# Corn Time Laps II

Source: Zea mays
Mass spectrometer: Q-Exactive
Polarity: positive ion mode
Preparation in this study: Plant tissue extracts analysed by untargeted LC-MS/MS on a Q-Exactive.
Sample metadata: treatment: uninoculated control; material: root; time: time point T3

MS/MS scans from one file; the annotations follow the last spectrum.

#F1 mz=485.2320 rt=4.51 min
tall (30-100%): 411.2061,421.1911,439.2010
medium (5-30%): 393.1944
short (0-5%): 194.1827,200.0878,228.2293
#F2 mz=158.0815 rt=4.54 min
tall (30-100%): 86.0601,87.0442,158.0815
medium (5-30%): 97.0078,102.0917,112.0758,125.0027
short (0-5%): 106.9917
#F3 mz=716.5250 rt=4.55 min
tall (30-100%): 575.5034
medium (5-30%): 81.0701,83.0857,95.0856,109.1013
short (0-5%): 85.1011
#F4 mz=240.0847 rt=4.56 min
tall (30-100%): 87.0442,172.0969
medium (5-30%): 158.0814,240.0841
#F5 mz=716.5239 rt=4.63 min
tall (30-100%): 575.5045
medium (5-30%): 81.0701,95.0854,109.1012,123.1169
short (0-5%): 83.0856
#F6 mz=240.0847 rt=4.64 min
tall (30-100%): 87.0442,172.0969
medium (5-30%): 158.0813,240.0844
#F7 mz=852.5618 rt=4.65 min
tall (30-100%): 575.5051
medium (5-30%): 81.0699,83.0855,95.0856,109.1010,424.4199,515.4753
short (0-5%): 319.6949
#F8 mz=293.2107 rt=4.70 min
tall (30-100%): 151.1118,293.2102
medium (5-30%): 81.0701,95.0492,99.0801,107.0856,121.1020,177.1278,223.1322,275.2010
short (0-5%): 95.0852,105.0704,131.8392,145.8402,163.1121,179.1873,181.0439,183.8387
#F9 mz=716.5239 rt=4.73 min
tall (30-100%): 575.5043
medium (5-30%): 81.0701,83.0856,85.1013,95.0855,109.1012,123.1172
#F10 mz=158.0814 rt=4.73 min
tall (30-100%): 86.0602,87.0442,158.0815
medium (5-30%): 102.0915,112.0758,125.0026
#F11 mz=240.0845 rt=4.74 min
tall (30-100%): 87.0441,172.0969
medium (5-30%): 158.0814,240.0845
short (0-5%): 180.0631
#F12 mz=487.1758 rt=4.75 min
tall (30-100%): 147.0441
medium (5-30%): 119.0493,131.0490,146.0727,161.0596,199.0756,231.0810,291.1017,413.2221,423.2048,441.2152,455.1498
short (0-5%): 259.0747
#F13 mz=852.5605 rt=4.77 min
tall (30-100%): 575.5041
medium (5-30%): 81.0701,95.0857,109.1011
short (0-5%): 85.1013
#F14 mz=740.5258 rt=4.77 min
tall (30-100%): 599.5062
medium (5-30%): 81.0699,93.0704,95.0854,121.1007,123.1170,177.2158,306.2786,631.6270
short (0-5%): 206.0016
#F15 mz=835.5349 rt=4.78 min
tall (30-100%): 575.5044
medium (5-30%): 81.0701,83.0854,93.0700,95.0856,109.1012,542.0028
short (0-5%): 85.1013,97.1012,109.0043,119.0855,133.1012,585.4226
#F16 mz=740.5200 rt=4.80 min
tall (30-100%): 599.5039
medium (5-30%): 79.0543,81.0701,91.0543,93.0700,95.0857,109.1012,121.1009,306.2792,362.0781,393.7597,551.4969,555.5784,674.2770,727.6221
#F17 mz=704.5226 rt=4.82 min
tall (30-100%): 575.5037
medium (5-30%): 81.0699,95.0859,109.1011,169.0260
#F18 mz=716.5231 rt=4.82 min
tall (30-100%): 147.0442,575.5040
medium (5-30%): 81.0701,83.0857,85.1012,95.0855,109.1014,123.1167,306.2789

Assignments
F1 (485.2320): No annotation.
F2 (158.0815): Ion formula probably C7H12NO3+.
Fragment ions: m/z 86.0601 C4H8NO+ (C3H4O2 lost); m/z 87.0442 C4H7O2+ (C3H5NO lost); m/z 102.0917 C5H12NO+ (C2O2 lost); m/z 112.0758 C6H10NO+ (CH2O2 lost); m/z 158.0815 C7H12NO3+ (precursor)
F3 (716.5250): Lipid: PE 34:2 (C39H74NO8P, [M+H]+). Only the total of carbons and double bonds is known.
Fragment ions: m/z 81.0701 C6H9+; m/z 83.0857 C6H11+; m/z 85.1011 C6H13+; m/z 95.0856 C7H11+; m/z 109.1013 C8H13+; m/z 575.5034 C37H67O4+
F4 (240.0847): C9H15NNaO5+; most likely C9H15NO5 as [M+Na]+. No structure assigned. Class: Carboxylic acids and derivatives. Another ion of the same compound would help confirm this.
Fragment ions: m/z 87.0442 C4H7O2+; m/z 158.0814 C7H12NO3+ (C2H3NaO2 lost); m/z 172.0969 C8H14NO3+ (CHNaO2 lost); m/z 240.0841 C9H15NNaO5+ (precursor)
F5 (716.5239): Lipid: PE 34:2 (C39H74NO8P, [M+H]+).
Fragment ions: m/z 81.0701 C6H9+; m/z 83.0856 C6H11+; m/z 95.0854 C7H11+; m/z 109.1012 C8H13+; m/z 123.1169 C9H15+; m/z 575.5045 C37H67O4+
F6 (240.0847): C9H15NNaO5+; most likely C9H15NO5 as [M+Na]+. No structure assigned. Another ion of the same compound would help confirm this.
Fragment ions: m/z 87.0442 C4H7O2+; m/z 158.0813 C7H12NO3+ (C2H3NaO2 lost); m/z 172.0969 C8H14NO3+ (CHNaO2 lost); m/z 240.0844 C9H15NNaO5+ (precursor)
F7 (852.5618): Fragments are those of a phosphatidylinositol. Mass fits PI 34:2, C43H79O13P, as [M+NH4]+.
Fragment ions: m/z 81.0699 C6H9+; m/z 83.0855 C6H11+; m/z 95.0856 C7H11+; m/z 109.1010 C8H13+; m/z 575.5051 C37H67O4+
F8 (293.2107): Ion formula C18H29O3+; adduct and structure open.
Fragment ions: m/z 81.0701 C6H9+; m/z 95.0492 C6H7O+; m/z 95.0852 C7H11+; m/z 99.0801 C6H11O+; m/z 105.0704 C8H9+; m/z 107.0856 C8H11+; m/z 121.1020 C9H13+; m/z 151.1118 C10H15O+; m/z 163.1121 C11H15O+; m/z 177.1278 C12H17O+; m/z 223.1322 C13H19O3+ (C5H10 lost); m/z 275.2010 C18H27O2+ (H2O lost); m/z 293.2102 C18H29O3+ (precursor)
F9 (716.5239): PE 34:2, C39H74NO8P, [M+H]+; phosphatidylethanolamine by its class-specific fragments.
Fragment ions: m/z 81.0701 C6H9+; m/z 83.0856 C6H11+; m/z 85.1013 C6H13+; m/z 95.0855 C7H11+; m/z 109.1012 C8H13+; m/z 123.1172 C9H15+; m/z 575.5043 C37H67O4+
F10 (158.0814): Ion formula probably C7H12NO3+.
Fragment ions: m/z 86.0602 C4H8NO+ (C3H4O2 lost); m/z 87.0442 C4H7O2+ (C3H5NO lost); m/z 102.0915 C5H12NO+ (C2O2 lost); m/z 112.0758 C6H10NO+ (CH2O2 lost); m/z 158.0815 C7H12NO3+ (precursor)
F11 (240.0845): C9H15NNaO5+; most likely C9H15NO5 as [M+Na]+. No structure assigned. Another ion of the same compound would help confirm this.
Fragment ions: m/z 87.0441 C4H7O2+; m/z 158.0814 C7H12NO3+ (C2H3NaO2 lost); m/z 172.0969 C8H14NO3+ (CHNaO2 lost); m/z 180.0631 C7H11NNaO3+ (C2H4O2 lost); m/z 240.0845 C9H15NNaO5+ (precursor)
F12 (487.1758): Ion formula C29H27O7+; adduct and structure open.
Fragment ions: m/z 119.0493 C8H7O+; m/z 131.0490 C9H7O+; m/z 147.0441 C9H7O2+; m/z 161.0596 C10H9O2+; m/z 199.0756 C13H11O2+; m/z 231.0810 C17H11O+; m/z 259.0747 C18H11O2+; m/z 291.1017 C19H15O3+; m/z 455.1498 C28H23O6+ (CH4O lost)
F13 (852.5605): Lipid: PI 34:2 (C43H79O13P, [M+NH4]+).
Fragment ions: m/z 81.0701 C6H9+; m/z 85.1013 C6H13+; m/z 95.0857 C7H11+; m/z 109.1011 C8H13+; m/z 575.5041 C37H67O4+
F14 (740.5258): Lipid: PE 36:4 (C41H74NO8P, [M+H]+).
Fragment ions: m/z 81.0699 C6H9+; m/z 93.0704 C7H9+; m/z 95.0854 C7H11+; m/z 121.1007 C9H13+; m/z 123.1170 C9H15+; m/z 306.2786 C20H36NO+; m/z 599.5062 C39H67O4+
F15 (835.5349): C43H80O13P+; most likely C43H79O13P as [M+H]+. No structure assigned.
Fragment ions: m/z 81.0701 C6H9+; m/z 83.0854 C6H11+; m/z 85.1013 C6H13+; m/z 93.0700 C7H9+; m/z 95.0856 C7H11+; m/z 97.1012 C7H13+; m/z 109.0043 C2H6O3P+; m/z 109.1012 C8H13+; m/z 119.0855 C9H11+; m/z 133.1012 C10H13+; m/z 575.5044 C37H67O4+
F16 (740.5200): Level 3: PE 36:4 | C41H74NO8P | [M+H]+.
Fragment ions: m/z 79.0543 C6H7+; m/z 81.0701 C6H9+; m/z 91.0543 C7H7+; m/z 93.0700 C7H9+; m/z 95.0857 C7H11+; m/z 109.1012 C8H13+; m/z 121.1009 C9H13+; m/z 306.2792 C20H36NO+; m/z 599.5039 C39H67O4+
F17 (704.5226): Ion formula C38H75NO8P+; adduct and structure open.
Fragment ions: m/z 81.0699 C6H9+; m/z 95.0859 C7H11+; m/z 109.1011 C8H13+; m/z 169.0260 C4H10O5P+; m/z 575.5037 C37H67O4+
F18 (716.5231): Fragments are those of a phosphatidylethanolamine. Mass fits PE 34:2, C39H74NO8P, as [M+H]+.
Fragment ions: m/z 81.0701 C6H9+; m/z 83.0857 C6H11+; m/z 85.1012 C6H13+; m/z 95.0855 C7H11+; m/z 109.1014 C8H13+; m/z 123.1167 C9H15+; m/z 147.0442 C9H7O2+; m/z 306.2789 C20H36NO+; m/z 575.5040 C37H67O4+
